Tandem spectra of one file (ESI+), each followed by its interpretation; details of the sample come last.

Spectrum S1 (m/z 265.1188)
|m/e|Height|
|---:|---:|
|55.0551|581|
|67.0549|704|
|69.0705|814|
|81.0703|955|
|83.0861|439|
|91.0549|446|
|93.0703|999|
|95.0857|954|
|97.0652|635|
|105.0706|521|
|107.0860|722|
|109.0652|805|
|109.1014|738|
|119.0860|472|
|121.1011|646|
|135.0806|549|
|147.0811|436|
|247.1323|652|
Composition C13H17N2O4+; not identified further. Confidence 0.95. tR 8.8 min.

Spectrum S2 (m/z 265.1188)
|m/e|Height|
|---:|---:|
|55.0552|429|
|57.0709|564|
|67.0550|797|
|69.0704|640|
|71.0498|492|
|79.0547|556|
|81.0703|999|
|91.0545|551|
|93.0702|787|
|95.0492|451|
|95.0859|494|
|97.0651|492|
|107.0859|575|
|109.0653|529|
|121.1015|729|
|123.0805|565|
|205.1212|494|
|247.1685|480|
Composition C13H17N2O4+; not identified further. Confidence 0.95. tR 9.0 min.

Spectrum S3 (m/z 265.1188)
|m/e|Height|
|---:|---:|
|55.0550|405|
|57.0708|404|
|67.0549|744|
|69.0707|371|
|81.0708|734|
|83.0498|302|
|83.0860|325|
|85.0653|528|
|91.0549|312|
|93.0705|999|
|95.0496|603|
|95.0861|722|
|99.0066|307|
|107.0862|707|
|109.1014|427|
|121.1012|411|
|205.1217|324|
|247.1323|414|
Composition C13H17N2O4+; not identified further. Confidence 0.95. tR 8.9 min.

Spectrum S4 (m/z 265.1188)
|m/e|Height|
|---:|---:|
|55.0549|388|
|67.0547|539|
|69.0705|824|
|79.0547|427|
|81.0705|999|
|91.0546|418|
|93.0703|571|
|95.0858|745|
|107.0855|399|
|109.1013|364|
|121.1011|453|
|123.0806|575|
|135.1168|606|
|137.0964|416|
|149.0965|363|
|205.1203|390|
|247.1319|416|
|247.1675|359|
Composition C13H17N2O4+; not identified further. Confidence 0.95. tR 8.8 min.

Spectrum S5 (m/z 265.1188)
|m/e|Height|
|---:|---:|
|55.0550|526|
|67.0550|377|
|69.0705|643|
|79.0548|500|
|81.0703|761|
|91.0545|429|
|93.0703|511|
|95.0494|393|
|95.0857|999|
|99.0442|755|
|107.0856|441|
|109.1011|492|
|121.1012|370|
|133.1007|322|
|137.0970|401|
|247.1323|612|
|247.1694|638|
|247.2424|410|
Composition C13H17N2O4+; not identified further. Confidence 0.95. tR 8.9 min.

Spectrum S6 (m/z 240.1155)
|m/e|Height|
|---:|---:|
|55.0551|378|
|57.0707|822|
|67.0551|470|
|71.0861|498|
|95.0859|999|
Composition C13H19ClNO+; not identified further. Confidence 0.91. tR 9.1 min.

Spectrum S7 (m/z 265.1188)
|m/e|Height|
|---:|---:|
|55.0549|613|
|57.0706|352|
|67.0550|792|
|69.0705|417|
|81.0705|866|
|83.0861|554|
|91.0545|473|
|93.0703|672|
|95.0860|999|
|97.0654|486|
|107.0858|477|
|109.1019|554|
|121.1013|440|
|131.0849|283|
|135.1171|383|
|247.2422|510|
Composition C13H17N2O4+; not identified further. Confidence 0.95. tR 9.2 min.

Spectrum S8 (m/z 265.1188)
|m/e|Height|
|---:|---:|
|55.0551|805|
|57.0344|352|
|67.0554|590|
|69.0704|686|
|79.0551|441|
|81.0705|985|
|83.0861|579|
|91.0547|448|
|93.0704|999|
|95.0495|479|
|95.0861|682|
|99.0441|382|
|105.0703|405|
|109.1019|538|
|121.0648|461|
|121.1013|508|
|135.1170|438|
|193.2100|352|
Composition C13H17N2O4+; not identified further. Confidence 0.95. tR 8.9 min.

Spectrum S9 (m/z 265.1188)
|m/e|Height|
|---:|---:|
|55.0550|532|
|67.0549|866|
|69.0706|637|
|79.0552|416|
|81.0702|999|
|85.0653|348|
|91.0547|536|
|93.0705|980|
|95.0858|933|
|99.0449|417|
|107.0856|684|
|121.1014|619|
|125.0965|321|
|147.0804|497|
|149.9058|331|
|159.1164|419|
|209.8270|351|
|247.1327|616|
Composition C13H17N2O4+; not identified further. Confidence 0.95. tR 8.9 min.

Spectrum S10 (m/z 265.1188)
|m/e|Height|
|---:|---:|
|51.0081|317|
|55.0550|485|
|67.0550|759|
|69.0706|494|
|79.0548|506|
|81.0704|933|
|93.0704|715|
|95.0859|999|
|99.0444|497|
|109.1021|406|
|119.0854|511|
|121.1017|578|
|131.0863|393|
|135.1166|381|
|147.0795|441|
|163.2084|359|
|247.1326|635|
Composition C13H17N2O4+; not identified further. Confidence 0.95. tR 9.1 min.

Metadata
Source given for the study: chemicals
MS platform: Q Exactive Plus
Preparation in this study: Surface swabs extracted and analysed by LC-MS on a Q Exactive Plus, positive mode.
Method: positive mode, Q Exactive Plus
Material: surface swab
Setting: stair handrail
Project: 06242021-swab-project- -run-by
Repository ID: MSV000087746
